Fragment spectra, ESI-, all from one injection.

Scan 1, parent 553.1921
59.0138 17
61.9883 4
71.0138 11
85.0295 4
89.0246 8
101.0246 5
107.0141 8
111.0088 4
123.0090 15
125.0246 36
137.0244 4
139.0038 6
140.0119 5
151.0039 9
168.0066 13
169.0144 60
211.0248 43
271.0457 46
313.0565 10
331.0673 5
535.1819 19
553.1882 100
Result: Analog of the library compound (CC(C)(O)C=C1C(=O)C(C)(C)C(=O)C(C)(C)C1(O)OC1OC(COC(=O)c2cc(O)c(O)c(O)c2)C(O)C(O)C1O); mass difference -30.0106, -CH2O. (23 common, 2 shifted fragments) That gives C26H34O13 ([M-H]-). The link is tentative. Collision energy 27.5.
Annotated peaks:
59.0138 C2H3O2-
71.0138 C3H3O2-
85.0295 C4H5O2-
101.0246 C4H5O3-
111.0088 C5H3O3-
125.0246 C6H5O3-
137.0244 C7H5O3-
168.0066 C7H4O5-•
169.0144 C7H5O5-
211.0248 C9H7O6-
271.0457 C11H11O8-
553.1882 C26H33O13- (precursor)

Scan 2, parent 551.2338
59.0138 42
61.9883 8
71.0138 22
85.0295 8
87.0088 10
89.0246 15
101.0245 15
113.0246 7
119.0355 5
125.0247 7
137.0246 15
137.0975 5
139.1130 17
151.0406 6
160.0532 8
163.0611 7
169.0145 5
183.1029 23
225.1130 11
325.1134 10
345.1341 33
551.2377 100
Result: Ion formula C24H39O14-; adduct and structure open. Collision energy 27.5.
Annotated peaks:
59.0138 C2H3O2-
71.0138 C3H3O2-
85.0295 C4H5O2-
87.0088 C3H3O3-
89.0246 C3H5O3-
101.0245 C4H5O3-
113.0246 C5H5O3-
119.0355 C4H7O4-
125.0247 C6H5O3-
137.0246 C7H5O3-
137.0975 C9H13O-
139.1130 C9H15O-
151.0406 C8H7O3-
160.0532 C10H8O2-•
163.0611 C6H11O5-
169.0145 C7H5O5-
183.1029 C10H15O3-
225.1130 C12H17O4-
325.1134 C12H21O10-
551.2377 C24H39O14- (precursor)

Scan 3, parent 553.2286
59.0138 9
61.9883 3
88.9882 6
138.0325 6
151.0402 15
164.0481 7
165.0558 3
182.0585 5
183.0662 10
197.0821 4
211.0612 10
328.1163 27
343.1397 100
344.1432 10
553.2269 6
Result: Ion formula C27H37O12-; adduct and structure open. Collision energy 27.5.
Annotated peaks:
59.0138 C2H3O2-
88.9882 C2HO4-
151.0402 C8H7O3-
183.0662 C9H11O4-
211.0612 C10H11O5-
328.1163 C15H20O8-•
343.1397 C16H23O8-
553.2269 C27H37O12- (precursor)

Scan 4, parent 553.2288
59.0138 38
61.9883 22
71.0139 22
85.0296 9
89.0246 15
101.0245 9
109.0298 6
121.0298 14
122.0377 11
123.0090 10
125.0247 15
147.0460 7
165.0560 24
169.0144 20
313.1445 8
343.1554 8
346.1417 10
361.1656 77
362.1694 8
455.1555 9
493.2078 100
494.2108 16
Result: Ion formula C27H37O12-; adduct and structure open. Collision energy 27.5.
Annotated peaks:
59.0138 C2H3O2-
71.0139 C3H3O2-
85.0296 C4H5O2-
89.0246 C3H5O3-
101.0245 C4H5O3-
109.0298 C6H5O2-
121.0298 C7H5O2-
122.0377 C7H6O2-•
125.0247 C6H5O3-
147.0460 C9H7O2-
165.0560 C9H9O3-
169.0144 C7H5O5-
313.1445 C19H21O4-
343.1554 C20H23O5-
361.1656 C20H25O6-
455.1555 C21H27O11- (loss of C6H10O)
493.2078 C25H33O10- (loss of C2H4O2)

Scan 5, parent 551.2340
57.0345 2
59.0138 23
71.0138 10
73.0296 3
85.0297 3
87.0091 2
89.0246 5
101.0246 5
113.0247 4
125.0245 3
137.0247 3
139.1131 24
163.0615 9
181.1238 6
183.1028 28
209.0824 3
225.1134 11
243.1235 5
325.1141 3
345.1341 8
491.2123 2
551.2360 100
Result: Ion formula C24H39O14-; adduct and structure open. Collision energy 27.5.
Annotated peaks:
57.0345 C3H5O-
59.0138 C2H3O2-
71.0138 C3H3O2-
73.0296 C3H5O2-
85.0297 C4H5O2-
87.0091 C3H3O3-
89.0246 C3H5O3-
101.0246 C4H5O3-
113.0247 C5H5O3-
125.0245 C6H5O3-
137.0247 C7H5O3-
139.1131 C9H15O-
163.0615 C6H11O5-
181.1238 C11H17O2-
183.1028 C10H15O3-
209.0824 C11H13O4-
225.1134 C12H17O4-
243.1235 C12H19O5-
325.1141 C12H21O10-
491.2123 C22H35O12- (loss of C2H4O2)
551.2360 C24H39O14- (precursor)

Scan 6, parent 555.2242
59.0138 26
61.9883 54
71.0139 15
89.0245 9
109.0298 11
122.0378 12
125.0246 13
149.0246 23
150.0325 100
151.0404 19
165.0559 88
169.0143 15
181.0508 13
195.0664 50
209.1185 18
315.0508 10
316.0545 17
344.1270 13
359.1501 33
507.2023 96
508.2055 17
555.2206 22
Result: Ion formula C30H35O10-; adduct and structure open. Collision energy 27.5.
Annotated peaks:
59.0138 C2H3O2-
71.0139 C3H3O2-
89.0245 C3H5O3-
109.0298 C6H5O2-
122.0378 C7H6O2-•
125.0246 C6H5O3-
149.0246 C8H5O3-
150.0325 C8H6O3-•
151.0404 C8H7O3-
165.0559 C9H9O3-
169.0143 C7H5O5-
181.0508 C9H9O4-
195.0664 C10H11O4-
209.1185 C12H17O3-
315.0508 C16H11O7-
344.1270 C19H20O6-•
359.1501 C20H23O6-
507.2023 C29H31O8- (loss of CH4O2)
555.2206 C30H35O10- (precursor)

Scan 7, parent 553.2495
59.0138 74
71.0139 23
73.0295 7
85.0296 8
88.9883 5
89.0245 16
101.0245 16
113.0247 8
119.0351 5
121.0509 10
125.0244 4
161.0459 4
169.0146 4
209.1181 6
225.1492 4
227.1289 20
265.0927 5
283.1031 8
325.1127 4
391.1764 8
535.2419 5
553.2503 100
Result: Ion C24H41O14-, likely [M-H]- of C24H42O14; structure open. Collision energy 27.5.
Annotated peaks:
59.0138 C2H3O2-
71.0139 C3H3O2-
73.0295 C3H5O2-
85.0296 C4H5O2-
88.9883 C2HO4-
89.0245 C3H5O3-
101.0245 C4H5O3-
113.0247 C5H5O3-
119.0351 C4H7O4-
121.0509 C4H9O4-
125.0244 C6H5O3-
161.0459 C6H9O5-
169.0146 C7H5O5-
209.1181 C12H17O3-
225.1492 C13H21O3-
227.1289 C12H19O4-
265.0927 C10H17O8-
283.1031 C10H19O9-
391.1764 C21H27O7-
535.2419 C24H39O13- (loss of H2O)
553.2503 C24H41O14- (precursor)

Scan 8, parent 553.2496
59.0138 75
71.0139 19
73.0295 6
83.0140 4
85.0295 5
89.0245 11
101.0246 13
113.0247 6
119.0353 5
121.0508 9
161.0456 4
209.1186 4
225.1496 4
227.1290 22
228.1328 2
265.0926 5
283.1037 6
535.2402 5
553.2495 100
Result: Ion C24H41O14-, likely [M-H]- of C24H42O14; structure open. Collision energy 27.5.
Annotated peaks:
59.0138 C2H3O2-
71.0139 C3H3O2-
73.0295 C3H5O2-
83.0140 C4H3O2-
85.0295 C4H5O2-
89.0245 C3H5O3-
101.0246 C4H5O3-
113.0247 C5H5O3-
119.0353 C4H7O4-
121.0508 C4H9O4-
161.0456 C6H9O5-
209.1186 C12H17O3-
225.1496 C13H21O3-
227.1290 C12H19O4-
265.0926 C10H17O8-
283.1037 C10H19O9-
535.2402 C24H39O13- (loss of H2O)
553.2495 C24H41O14- (precursor)

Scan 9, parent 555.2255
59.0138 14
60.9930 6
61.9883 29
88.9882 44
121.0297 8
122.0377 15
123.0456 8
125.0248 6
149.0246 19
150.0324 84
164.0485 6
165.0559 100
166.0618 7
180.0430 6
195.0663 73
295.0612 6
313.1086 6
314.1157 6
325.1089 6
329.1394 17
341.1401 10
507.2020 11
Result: Ion formula C30H35O10-; adduct and structure open. Collision energy 27.5.
Annotated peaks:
59.0138 C2H3O2-
60.9930 CHO3-
88.9882 C2HO4-
121.0297 C7H5O2-
122.0377 C7H6O2-•
123.0456 C7H7O2-
125.0248 C6H5O3-
149.0246 C8H5O3-
150.0324 C8H6O3-•
165.0559 C9H9O3-
195.0663 C10H11O4-
295.0612 C17H11O5-
313.1086 C18H17O5-
325.1089 C19H17O5-
329.1394 C19H21O5-
341.1401 C20H21O5-
507.2020 C29H31O8- (loss of CH4O2)

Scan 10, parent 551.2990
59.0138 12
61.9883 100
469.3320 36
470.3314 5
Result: Unassigned. Collision energy 27.5.

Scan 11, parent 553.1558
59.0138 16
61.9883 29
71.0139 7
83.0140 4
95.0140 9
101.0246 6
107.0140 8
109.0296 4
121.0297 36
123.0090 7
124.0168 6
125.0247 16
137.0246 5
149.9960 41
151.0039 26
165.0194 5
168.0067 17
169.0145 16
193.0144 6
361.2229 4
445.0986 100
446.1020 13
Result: Ion formula C25H29O14-; adduct and structure open. Collision energy 27.5.
Annotated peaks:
59.0138 C2H3O2-
71.0139 C3H3O2-
95.0140 C5H3O2-
101.0246 C4H5O3-
121.0297 C7H5O2-
125.0247 C6H5O3-
137.0246 C7H5O3-
165.0194 C8H5O4-
168.0067 C7H4O5-•
169.0145 C7H5O5-
193.0144 C9H5O5-
445.0986 C18H21O13-

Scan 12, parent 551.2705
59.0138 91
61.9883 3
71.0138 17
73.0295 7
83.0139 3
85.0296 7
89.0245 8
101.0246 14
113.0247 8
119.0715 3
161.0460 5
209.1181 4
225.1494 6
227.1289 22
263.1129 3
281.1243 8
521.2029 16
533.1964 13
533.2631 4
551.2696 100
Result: Ion formula C25H43O13-; adduct and structure open. Collision energy 27.5.
Annotated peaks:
59.0138 C2H3O2-
71.0138 C3H3O2-
73.0295 C3H5O2-
85.0296 C4H5O2-
89.0245 C3H5O3-
101.0246 C4H5O3-
113.0247 C5H5O3-
161.0460 C6H9O5-
209.1181 C12H17O3-
225.1494 C13H21O3-
227.1289 C12H19O4-
281.1243 C11H21O8-
551.2696 C25H43O13- (precursor)

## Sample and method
Source given for the study: Quercus aliena var. acutiserrata
MS platform: Q Exactive
Project: Reference metabolome of Quercus aliena var. acutiserrata, several tissues, redundant spectra removed
